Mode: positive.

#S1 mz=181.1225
Vs, > 70 %: 93.070 [C7H9+] 95.086 [C7H11+] 121.101 135.117 [C10H15+] 163.112 [C11H15O+]. S, 30–70 %: 79.055 [C6H7+] 81.070 [C6H9+] 95.049 [C6H7O+] 107.086 [C8H11+] 135.081 145.101 [C11H13+] 181.122 [C11H17O2+ (precursor)]. M, 10–30 %: 55.055 [C4H7+] 67.055 [C5H7+] 69.070 [C5H9+] 83.086 99.044 107.049 [C7H7O+] 119.086 [C9H11+] 121.065 [C8H9O+] 123.081 163.076.
Annotation: C11H16O2, [M+H]+: Dihydroactinidiolide or an isomer (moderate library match). O=C1C=C2C(C)(C)CCCC2(C)O1. (Benzofurans). Retention time: 158 s.

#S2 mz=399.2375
Vs, > 70 %: 109.101 [C8H13+] 125.096. S, 30–70 %: 67.055 [C5H7+] 81.070 [C6H9+] 95.086 [C7H11+] 97.101 [C7H13+] 107.086 [C8H11+] 189.113 [C9H17O4+] 227.128 [C12H19O4+] 399.239 [C21H35O7+ (precursor)]. M, 10–30 %: 55.055 [C4H7+] 83.086 [C6H11+] 93.070 [C7H9+] 99.044 [C5H7O2+] 99.081 [C6H11O+] 111.081 [C7H11O+] 119.086 [C9H11+] 123.081 135.081 137.096 [C9H13O+] 155.107 [C9H15O2+] 173.118 [C9H17O3+].
Annotation: Ion formula C21H35O7+; adduct and structure open. Retention time: 204 s.

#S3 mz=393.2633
Vs, > 70 %: 393.263 [C23H37O5+ (precursor)]. W, ≤ 10 %: 57.071 [C4H9+] 67.055 [C5H7+] 69.070 [C5H9+] 71.050 [C4H7O+] 71.086 [C5H11+] 81.070 [C6H9+] 93.070 [C7H9+] 95.086 [C7H11+] 99.044 [C5H7O2+] 99.080 [C6H11O+] 105.070 [C8H9+] 107.086 [C8H11+] 109.101 [C8H13+] 119.086 [C9H11+] 121.101 125.096 133.101 [C10H13+] 145.102 [C11H13+] 149.024 [C8H5O3+] 149.096 [C10H13O+] 169.059.
Annotation: Ion formula probably C23H37O5+. Retention time: 245 s.

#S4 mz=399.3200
Vs, > 70 %: 112.076 [C6H10NO+]. S, 30–70 %: 70.066 [C4H8N+] 175.108 [C7H15N2O3+]. M, 10–30 %: 71.086 [C5H11+] 81.070 [C6H9+] 95.086 [C7H11+] 97.101 [C7H13+] 107.086 [C8H11+] 109.101 [C8H13+] 125.096 129.103 [C6H13N2O+]. W, ≤ 10 %: 57.070 [C4H9+] 67.055 [C5H7+] 69.070 [C5H9+] 83.049 [C5H7O+] 83.086 [C6H11+] 93.070 [C7H9+] 97.065 [C6H9O+] 99.081 [C6H11O+] 115.087 [C5H11N2O+] 119.086 [C9H11+] 121.101.
Annotation: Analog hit: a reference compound | CCCCCCCCCCCCCCCC(=O)NCCCC(NC(C)=O)C(=O)O | [M+H]+ | delta -14.0157 | -CH2. Likely C22H42N2O4, observed as [M+H]+. Suggests one CH2 fewer (demethylated form or lower homolog). The link is tentative. Retention time: 250 s.

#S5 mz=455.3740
Vs, > 70 %: 81.070 [C6H9+] 95.086 [C7H11+] 109.101 [C8H13+] 121.101. S, 30–70 %: 57.070 [C4H9+] 71.086 [C5H11+] 83.086 [C6H11+] 93.070 [C7H9+] 97.101 [C7H13+] 125.096 139.112 [C9H15O+] 184.889. M, 10–30 %: 67.055 [C5H7+] 69.070 [C5H9+] 85.101 [C6H13+] 107.086 [C8H11+] 119.086 [C9H11+] 123.117 [C9H15+] 133.101 [C10H13+] 135.117 [C10H15+] 437.343 447.345.
Annotation: Level 3: related to MG 24:1, with +O -H2 (+13.9793 Da). Likely C27H50O5, observed as [M+H]+. Treat the relationship as a lead only. Retention time: 319 s.

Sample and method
Organism or sample type: Homo sapiens
Acquired on: Q Exactive
Study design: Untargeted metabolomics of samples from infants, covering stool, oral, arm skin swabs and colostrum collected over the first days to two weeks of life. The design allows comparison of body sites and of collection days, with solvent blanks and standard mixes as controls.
Run details: extract: ethanol-water (9:1); method: C18 reverse phase, positive ESI, Q Exactive; material: arm skin swab; time: day 8
Keywords: SEED, untargeted metabolomics, fecal
MassIVE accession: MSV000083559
